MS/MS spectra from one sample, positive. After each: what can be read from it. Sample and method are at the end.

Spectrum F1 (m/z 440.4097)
peaks = [(440.410, 100, "C27H54NO3+ (precursor)"), (340.321, 70, "C21H42NO2+"), (283.263, 43, "C18H35O2+"), (62.060, 17, "C2H8NO+"), (102.091, 17, "C5H12NO+"), (300.290, 12, "C18H38NO2+"), (341.324, 9), (85.065, 7, "C5H9O+"), (201.164, 6, "C15H21+"), (123.117, 5, "C9H15+")]
Likely formula C27H53NO3 ([M+H]+, ion C27H54NO3+). Class: Fatty Acyls. Retention 438 s.
Chance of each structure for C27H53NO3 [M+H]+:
CCCCCCCCCCCCCCCC(=O)OCCN1C(C)(C)CC(O)CC1(C)C (in silico), p=20%
none of these, p=80%

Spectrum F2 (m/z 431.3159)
peaks = [(271.206, 100, "C19H27O+"), (413.305, 31, "C27H41O3+"), (161.132, 23, "C12H17+"), (272.209, 13), (431.315, 13, "C27H43O4+ (precursor)"), (253.195, 10, "C19H25+"), (355.263, 9, "C24H35O2+"), (113.060, 7, "C6H9O2+"), (85.065, 7, "C5H9O+"), (414.308, 6)]
Ion formula C27H43O4+; adduct and structure open. Class: Steroids and steroid derivatives. Retention 429 s.

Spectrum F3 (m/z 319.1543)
peaks = [(319.154, 100, "C18H23O5+ (precursor)"), (301.143, 31, "C18H21O4+"), (278.175, 29), (153.018, 22, "C7H5O4+"), (207.065, 19, "C11H11O4+"), (155.034, 15, "C7H7O4+"), (95.049, 13, "C6H7O+"), (107.086, 12, "C8H11+"), (179.107, 10, "C11H15O2+"), (79.054, 7, "C6H7+")]
Likely formula C18H22O5 ([M+H]+, ion C18H23O5+). Retention 435 s.

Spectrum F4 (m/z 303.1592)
peaks = [(303.159, 100, "C18H23O4+ (precursor)"), (248.104, 26, "C14H16O4+•"), (181.050, 22, "C9H9O4+"), (258.149, 11), (113.060, 10, "C6H9O2+"), (163.112, 9, "C11H15O+"), (98.024, 6), (155.034, 4, "C7H7O4+"), (93.070, 4, "C7H9+"), (95.049, 4, "C6H7O+")]
Likely formula C18H22O4 ([M+H]+, ion C18H23O4+). Retention 443 s.
Chance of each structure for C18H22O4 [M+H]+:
prosolanapyrone III, CC=CC=CCCCCC=Cc1cc(OC)c(C=O)c(=O)o1, p=21%
C=C1CCC(=C(C)C)CC1CC1=C(O)C(=O)C(OC)=CC1=O, p=9%
Solanapyrone A, COc1cc(C2C(C)C=CC3CCCCC32)oc(=O)c1C=O, p=7%
none of these, p=63%

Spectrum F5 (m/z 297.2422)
peaks = [(81.070, 100, "C6H9+"), (95.086, 100, "C7H11+"), (279.232, 98, "C18H31O2+"), (121.101, 87, "C9H13+"), (135.117, 69, "C10H15+"), (256.264, 65), (233.226, 62, "C17H29+"), (83.086, 61, "C6H11+"), (67.054, 57, "C5H7+"), (107.086, 56, "C8H11+")]
Ion formula C18H33O3+; adduct and structure open. Retention 438 s.

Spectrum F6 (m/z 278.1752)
peaks = [(278.175, 100, "C16H24NO3+ (precursor)"), (140.034, 15, "C6H6NO3+"), (154.050, 5, "C7H8NO3+"), (81.070, 5, "C6H9+"), (95.086, 4, "C7H11+"), (208.097, 3, "C11H14NO3+"), (67.054, 3, "C5H7+"), (182.081, 3, "C9H12NO3+"), (97.101, 3, "C7H13+"), (109.101, 2, "C8H13+")]
Likely formula C16H23NO3 ([M+H]+, ion C16H24NO3+). Retention 446 s.
Chance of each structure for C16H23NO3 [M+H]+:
Cordypyridone B, C=CC1(C)CC(C)CC(C)C1c1c(O)ccn(O)c1=O, p=33%
CC1CC(C)C2c3c(ccn(O)c3=O)OC(C)C2(C)C1, p=16%
C=CCC1CC(C)CC(C)C1c1c(O)ccn(O)c1=O, p=12%
Hypocrellutin A, CC1CC(C)C2c3c(ccn(O)c3=O)OC(C)(C1)C2C, p=10%
none of these, p=29%

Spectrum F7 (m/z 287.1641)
peaks = [(165.055, 100, "C9H9O3+"), (287.164, 64, "C18H23O3+ (precursor)"), (113.060, 20, "C6H9O2+"), (232.109, 16, "C14H16O3+•"), (231.102, 15, "C14H15O3+"), (139.039, 14, "C7H7O3+"), (133.101, 10, "C10H13+"), (205.086, 9, "C12H13O3+"), (270.149, 8), (145.101, 8, "C11H13+")]
Ion formula C18H23O3+; adduct and structure open. Retention 436 s.

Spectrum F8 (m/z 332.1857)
peaks = [(332.186, 100, "C19H26NO4+ (precursor)"), (163.148, 67, "C12H19+"), (188.055, 62), (304.191, 43, "C18H26NO3+"), (152.034, 37, "C7H6NO3+"), (170.045, 16, "C7H8NO4+"), (314.175, 15, "C19H24NO3+"), (102.055, 14, "C4H8NO2+"), (84.044, 13, "C4H6NO+"), (147.117, 11, "C11H15+")]
Ion formula C19H26NO4+; adduct and structure open. Retention 443 s.

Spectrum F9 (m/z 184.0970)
peaks = [(184.097, 100, "C9H14NO3+ (precursor)"), (139.075, 35, "C8H11O2+"), (125.060, 26, "C7H9O2+"), (167.070, 21, "C9H11O3+"), (166.086, 9, "C9H12NO2+"), (121.101, 5), (142.050, 5, "C6H8NO3+"), (157.086, 5, "C8H13O3+"), (81.070, 4, "C6H9+"), (142.086, 4, "C7H12NO2+")]
Likely formula C9H13NO3 ([M+H]+, ion C9H14NO3+). Retention 442 s.
Chance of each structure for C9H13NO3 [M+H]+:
3-Aipta, CC(=O)C1=C(O)C(C(C)C)NC1=O, p=15%
none of these, p=85%

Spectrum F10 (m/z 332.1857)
peaks = [(332.186, 100, "C19H26NO4+ (precursor)"), (163.148, 57, "C12H19+"), (188.055, 52), (304.191, 36, "C18H26NO3+"), (152.034, 29, "C7H6NO3+"), (170.045, 15, "C7H8NO4+"), (102.055, 13, "C4H8NO2+"), (314.175, 12, "C19H24NO3+"), (84.044, 11, "C4H6NO+"), (147.117, 10, "C11H15+")]
Ion formula C19H26NO4+; adduct and structure open. Retention 454 s.

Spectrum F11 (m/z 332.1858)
peaks = [(332.186, 100, "C19H26NO4+ (precursor)"), (163.148, 28, "C12H19+"), (188.055, 26), (304.191, 21, "C18H26NO3+"), (152.034, 13, "C7H6NO3+"), (109.101, 8, "C8H13+"), (170.045, 8, "C7H8NO4+"), (135.117, 7, "C10H15+"), (314.175, 7, "C19H24NO3+"), (107.086, 7, "C8H11+")]
Ion formula C19H26NO4+; adduct and structure open. Retention 433 s.

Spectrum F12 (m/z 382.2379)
peaks = [(382.238, 100, "C24H32NO3+ (precursor)"), (314.175, 20, "C19H24NO3+"), (239.180, 16, "C18H23+"), (338.211, 15, "C22H28NO2+"), (302.175, 13, "C18H24NO3+"), (81.070, 11, "C6H9+"), (98.024, 10, "C4H4NO2+"), (296.165, 10, "C19H22NO2+"), (270.149, 9, "C17H20NO2+"), (341.136, 9)]
Ion formula C24H32NO3+; adduct and structure open. Retention 454 s.

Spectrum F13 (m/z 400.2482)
peaks = [(201.164, 100, "C15H21+"), (400.248, 39, "C24H34NO4+ (precursor)"), (196.097, 39, "C10H14NO3+"), (145.101, 29, "C11H13+"), (105.070, 22, "C8H9+"), (382.238, 20, "C24H32NO3+"), (107.086, 18, "C8H11+"), (178.086, 17, "C10H12NO2+"), (84.044, 15, "C4H6NO+"), (159.117, 13, "C12H15+")]
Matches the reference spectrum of Altersetin. Formula C24H33NO4, ion [M+H]+, structure CC=CC=CC1C=CC2CC(C)CCC2C1(C)C(O)=C1C(=O)C(C(C)O)N=C1O. The spectrum does not separate it from CC=CC=CC1C=CC2CC(C)CCC2C1(C)C(=O)c1c(O)[nH]c(C(C)O)c1O. Retention 443 s.

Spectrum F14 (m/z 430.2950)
peaks = [(214.107, 100, "C10H16NO4+"), (412.285, 80, "C26H38NO3+"), (271.206, 44), (170.118, 30, "C9H16NO2+ (*c1c(O)c(C(C)CC)n(C)c1O)"), (182.118, 25, "C10H16NO2+"), (413.297, 23), (161.133, 18, "C12H17+"), (394.274, 17, "C26H36NO2+"), (430.295, 14, "C26H40NO4+ (precursor)"), (358.238, 12, "C22H32NO3+ (*C1C=CC2CC(C)CC(C)C2C1C(=O)c1c(O)c(C(C)CC)n(C)c1O)")]
Level 2: C26H39NO4 | [M+H]+ | CCC(C)c1c(O)c(C(=O)C2C3C(C)CC(C)CC3C=CC2C2(C)OC2C)c(O)n1C. Retention 436 s.

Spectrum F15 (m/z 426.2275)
peaks = [(149.133, 100, "C11H17+"), (426.227, 79, "C25H32NO5+ (precursor)"), (208.097, 44, "C11H14NO3+"), (81.070, 13, "C6H9+"), (93.070, 8, "C7H9+"), (107.086, 8, "C8H11+"), (150.136, 7), (234.076, 5, "C12H12NO4+"), (219.138, 5, "C14H19O2+"), (232.097, 4, "C13H14NO3+")]
Ion formula C25H32NO5+; adduct and structure open. Retention 446 s.

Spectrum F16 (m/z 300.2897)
peaks = [(62.060, 100, "C2H8NO+"), (300.290, 20, "C18H38NO2+ (precursor)"), (283.263, 11, "C18H35O2+"), (57.070, 6, "C4H9+"), (71.086, 5, "C5H11+"), (95.086, 3, "C7H11+"), (85.101, 3, "C6H13+"), (282.279, 3, "C18H36NO+"), (81.070, 2, "C6H9+"), (109.101, 2, "C8H13+")]
Level 2: Palmitoylethanolamide | C18H37NO2 | [M+H]+ | CCCCCCCCCCCCCCCC(=O)NCCO Chain isomers are possible. Retention 446 s.

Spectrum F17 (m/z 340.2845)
peaks = [(340.285, 100, "C20H38NO3+ (precursor)"), (60.045, 24, "C2H6NO+"), (298.274, 16, "C18H36NO2+"), (83.086, 10, "C6H11+"), (69.070, 9, "C5H9+"), (97.101, 8, "C7H13+"), (280.264, 8, "C18H34NO+"), (142.159, 7, "C9H20N+"), (95.086, 7, "C7H11+"), (81.070, 6, "C6H9+")]
Likely formula C20H37NO3 ([M+H]+, ion C20H38NO3+). Retention 443 s.

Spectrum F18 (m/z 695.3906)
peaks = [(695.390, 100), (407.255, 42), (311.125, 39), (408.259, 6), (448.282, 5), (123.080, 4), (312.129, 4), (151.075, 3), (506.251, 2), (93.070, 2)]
No confident match or formula. Retention 452 s.

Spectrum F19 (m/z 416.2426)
peaks = [(416.243, 100, "C24H34NO5+ (precursor)"), (159.117, 25, "C12H15+"), (188.056, 24, "C7H10NO5+"), (58.065, 21, "C3H8N+"), (200.092, 20, "C9H14NO4+"), (398.270, 18), (173.132, 16, "C13H17+"), (119.086, 12, "C9H11+"), (199.148, 12, "C15H19+"), (271.205, 12, "C19H27O+")]
Likely formula C24H33NO5 ([M+H]+, ion C24H34NO5+). Retention 432 s.

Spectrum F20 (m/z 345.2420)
peaks = [(95.049, 100, "C6H7O+"), (109.101, 94, "C8H13+"), (123.044, 89, "C7H7O2+"), (155.070, 69, "C8H11O3+"), (345.243, 63, "C22H33O3+ (precursor)"), (295.206, 45, "C21H27O+"), (191.180, 42, "C14H23+"), (189.164, 41, "C14H21+"), (135.117, 37, "C10H15+"), (95.086, 36, "C7H11+")]
Ion formula C22H33O3+; adduct and structure open. Class: Prenol lipids. Retention 449 s.

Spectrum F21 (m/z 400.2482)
peaks = [(201.164, 100, "C15H21+"), (400.248, 37, "C24H34NO4+ (precursor)"), (196.097, 33, "C10H14NO3+"), (145.101, 30, "C11H13+"), (105.070, 23, "C8H9+"), (107.086, 18, "C8H11+"), (382.238, 17, "C24H32NO3+"), (159.117, 15, "C12H15+"), (178.086, 14, "C10H12NO2+"), (84.044, 14, "C4H6NO+")]
[M+H]+ of C24H33NO4. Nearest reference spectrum Altersetin, CC(O)C1N=C(O)C(=C(O)C2(C)C(C=CC=CC)C=CC3CC(C)CCC32)C1=O; the fit is partial, so an isomer is as likely. Ambiguous: CC=CC=CC1C=CC2CC(C)CCC2C1(C)C(=O)c1c(O)[nH]c(C(C)O)c1O fits too. Belongs to Pyrrolines. Retention 432 s.

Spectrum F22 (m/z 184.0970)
peaks = [(184.097, 100, "C9H14NO3+ (precursor)"), (139.075, 37, "C8H11O2+"), (125.060, 26, "C7H9O2+"), (167.070, 21, "C9H11O3+"), (166.086, 9, "C9H12NO2+"), (142.050, 5, "C6H8NO3+"), (157.086, 5, "C8H13O3+"), (121.101, 4), (81.070, 4, "C6H9+"), (142.086, 4, "C7H12NO2+")]
Likely formula C9H13NO3 ([M+H]+, ion C9H14NO3+). Retention 453 s.
Chance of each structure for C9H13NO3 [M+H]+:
3-Aipta, CC(=O)C1=C(O)C(C(C)C)NC1=O, p=15%
none of these, p=85%

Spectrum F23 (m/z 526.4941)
peaks = [(184.170, 100, "C11H22NO+"), (526.494, 80, "C31H64N3O3+ (precursor)"), (326.305, 6, "C20H40NO2+"), (185.173, 5), (127.112, 5, "C8H15O+"), (509.468, 3), (508.485, 2), (57.070, 2), (72.081, 2), (400.390, 2)]
Likely formula C31H63N3O3 ([M+H]+, ion C31H64N3O3+). Retention 437 s.
Chance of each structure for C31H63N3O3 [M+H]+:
CCCCCCCC(=O)NCCCNCCCCNC(=O)CCCCCCCCCCCCCCCO (in silico), p=6%
CCCCCCCCCCCCCC(O)CC(=O)NCCCCNCCCNC(=O)CCCCCCC (in silico), p=4%
none of these, p=90%

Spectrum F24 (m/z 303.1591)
peaks = [(303.159, 100, "C18H23O4+ (precursor)"), (248.104, 27, "C14H16O4+•"), (181.050, 21, "C9H9O4+"), (113.060, 11, "C6H9O2+"), (163.112, 9, "C11H15O+"), (258.149, 7), (98.024, 4), (133.101, 3, "C10H13+"), (93.070, 3, "C7H9+"), (155.034, 3, "C7H7O4+")]
Ion formula C18H23O4+; adduct and structure open. Retention 454 s.

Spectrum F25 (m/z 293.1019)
peaks = [(257.081, 100, "C15H13O4+"), (275.092, 34, "C15H15O5+"), (229.086, 23, "C14H13O3+"), (95.086, 10), (81.070, 9), (182.082, 8), (258.084, 8), (239.070, 7, "C15H11O3+"), (201.091, 7, "C13H13O2+"), (84.044, 5)]
Formula C15H16O6, ion [M+H]+. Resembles Altenuene (COc1cc(O)c2c(c1)C1=CC(O)C(O)CC1(C)OC2=O) but not peak for peak; possibly an isomer. Class: Organoheterocyclic compounds / Benzopyrans. Retention 443 s.

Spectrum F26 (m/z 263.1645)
peaks = [(263.164, 100, "C16H23O3+ (precursor)"), (81.070, 47, "C6H9+"), (95.086, 40, "C7H11+"), (147.117, 30, "C11H15+"), (67.054, 27, "C5H7+"), (151.075, 27, "C9H11O2+"), (109.101, 23, "C8H13+"), (245.154, 22, "C16H21O2+"), (124.039, 20), (133.101, 16, "C10H13+")]
Ion formula C16H23O3+; adduct and structure open. Retention 431 s.
Chance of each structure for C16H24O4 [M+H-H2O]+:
CC1CCCC=CC2CC(O)CC2C(O)C=CC(=O)O1, p=28%
none of these, p=72%

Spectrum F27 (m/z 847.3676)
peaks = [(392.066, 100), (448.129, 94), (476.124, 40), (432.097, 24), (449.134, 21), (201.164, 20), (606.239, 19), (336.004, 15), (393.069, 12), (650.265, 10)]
No confident match or formula. Retention 428 s.

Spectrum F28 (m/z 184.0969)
peaks = [(184.097, 100, "C9H14NO3+ (precursor)"), (139.075, 36, "C8H11O2+"), (125.060, 27, "C7H9O2+"), (167.070, 21, "C9H11O3+"), (166.086, 9, "C9H12NO2+"), (157.086, 5, "C8H13O3+"), (142.050, 5, "C6H8NO3+"), (121.101, 4), (81.070, 4, "C6H9+"), (97.065, 4, "C6H9O+")]
Likely formula C9H13NO3 ([M+H]+, ion C9H14NO3+). Retention 432 s.
Chance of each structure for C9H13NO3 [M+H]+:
3-Aipta, CC(=O)C1=C(O)C(C(C)C)NC1=O, p=15%
none of these, p=85%

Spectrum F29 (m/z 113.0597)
peaks = [(113.060, 100, "C6H9O2+ (precursor)"), (69.034, 61, "C4H5O+"), (70.029, 5), (96.081, 5), (79.054, 4), (68.050, 4), (69.070, 4, "C5H9+"), (67.054, 3, "C5H7+"), (96.008, 2), (95.049, 2)]
Ion formula C6H9O2+; adduct and structure open. Possibly formed in the source. Retention 449 s.

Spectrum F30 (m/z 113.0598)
peaks = [(113.060, 100, "C6H9O2+ (precursor)"), (69.034, 62, "C4H5O+"), (96.081, 5), (70.029, 4), (79.054, 4), (68.050, 4), (69.070, 3, "C5H9+"), (67.054, 3, "C5H7+"), (96.008, 2), (95.049, 2)]
Ion formula C6H9O2+; adduct and structure open. Possibly formed in the source. Retention 434 s.

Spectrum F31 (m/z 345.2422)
peaks = [(109.101, 100, "C8H13+"), (95.049, 86, "C6H7O+"), (123.044, 81, "C7H7O2+"), (155.070, 64, "C8H11O3+"), (345.242, 55, "C22H33O3+ (precursor)"), (191.179, 45, "C14H23+"), (295.206, 38, "C21H27O+"), (135.117, 35, "C10H15+"), (189.164, 33, "C14H21+"), (121.101, 30, "C9H13+")]
Ion formula C22H33O3+; adduct and structure open. Class: Prenol lipids. Retention 428 s.

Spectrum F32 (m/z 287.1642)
peaks = [(165.055, 100, "C9H9O3+"), (287.164, 62, "C18H23O3+ (precursor)"), (113.060, 22, "C6H9O2+"), (232.109, 14, "C14H16O3+•"), (231.102, 14, "C14H15O3+"), (139.039, 13, "C7H7O3+"), (133.101, 10, "C10H13+"), (205.086, 10, "C12H13O3+"), (81.070, 7, "C6H9+"), (191.070, 7, "C11H11O3+")]
Ion formula C18H23O3+; adduct and structure open. Retention 448 s.

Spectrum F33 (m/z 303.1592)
peaks = [(303.159, 100, "C18H23O4+ (precursor)"), (248.104, 25, "C14H16O4+•"), (181.050, 18, "C9H9O4+"), (163.112, 9, "C11H15O+"), (113.060, 8, "C6H9O2+"), (153.018, 3, "C7H5O4+"), (155.034, 3, "C7H7O4+"), (133.101, 3, "C10H13+"), (225.127, 3, "C16H17O+"), (95.049, 3, "C6H7O+")]
Ion formula C18H23O4+; adduct and structure open. Retention 432 s.

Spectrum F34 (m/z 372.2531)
peaks = [(196.097, 100, "C10H14NO3+"), (372.253, 85, "C23H34NO3+ (precursor)"), (178.086, 41, "C10H12NO2+"), (229.195, 25, "C17H25+"), (84.044, 20, "C4H6NO+"), (217.195, 17, "C16H25+"), (152.071, 16, "C8H10NO2+"), (156.066, 15, "C7H10NO3+"), (161.133, 12, "C12H17+"), (121.028, 12, "C7H5O2+")]
Likely formula C23H33NO3 ([M+H]+, ion C23H34NO3+). Retention 437 s.

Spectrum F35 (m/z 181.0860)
peaks = [(181.086, 100, "C10H13O3+ (precursor)"), (163.075, 37, "C10H11O2+"), (139.988, 28), (116.972, 24), (120.044, 20), (164.070, 19), (84.044, 18), (115.039, 17, "C5H7O3+"), (139.076, 16, "C8H11O2+"), (138.091, 16)]
Ion formula C10H13O3+; adduct and structure open. Retention 442 s.

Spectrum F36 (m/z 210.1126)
peaks = [(154.050, 100, "C7H8NO3+"), (112.039, 17, "C5H6NO2+"), (168.065, 15, "C8H10NO3+"), (210.113, 9, "C11H16NO3+ (precursor)"), (182.081, 7, "C9H12NO3+"), (168.102, 5, "C9H14NO2+"), (150.055, 4, "C8H8NO2+"), (155.053, 4), (151.039, 3), (169.050, 3)]
Ion formula C11H16NO3+; adduct and structure open. Retention 435 s.

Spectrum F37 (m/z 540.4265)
peaks = [(340.321, 100, "C21H42NO2+"), (540.427, 58, "C31H58NO6+ (precursor)"), (283.263, 45, "C18H35O2+"), (123.117, 39, "C9H15+"), (102.091, 28, "C5H12NO+"), (341.324, 13), (81.070, 13, "C6H9+"), (84.081, 6, "C5H10N+"), (284.267, 5), (62.060, 4, "C2H8NO+")]
Likely formula C31H57NO6 ([M+H]+, ion C31H58NO6+). Class: Fatty Acyls. Retention 445 s.
Chance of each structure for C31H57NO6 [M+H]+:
CCCCCCCCCCCCCCCC(=O)OCCN1C(C)(C)CC(OC(=O)CCC(=O)O)CC1(C)C (in silico), p=23%
none of these, p=77%

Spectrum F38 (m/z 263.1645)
peaks = [(263.164, 100, "C16H23O3+ (precursor)"), (151.075, 26, "C9H11O2+"), (124.039, 24), (147.117, 24, "C11H15+"), (245.154, 23, "C16H21O2+"), (81.070, 17, "C6H9+"), (95.049, 17, "C6H7O+"), (203.107, 14, "C13H15O2+"), (97.029, 14, "C5H5O2+"), (95.086, 12, "C7H11+")]
Ion formula C16H23O3+; adduct and structure open. Retention 442 s.
Chance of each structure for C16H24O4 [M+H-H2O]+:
CC1CCCC=CC2CC(O)CC2C(O)C=CC(=O)O1, p=28%
none of these, p=72%

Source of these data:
Organism: Alternaria
Instrument: Q Exactive
Sample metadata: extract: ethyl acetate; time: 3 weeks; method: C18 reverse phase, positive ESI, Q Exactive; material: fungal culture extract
Dataset: Chemical and Genetic Fungal Diversity
Repository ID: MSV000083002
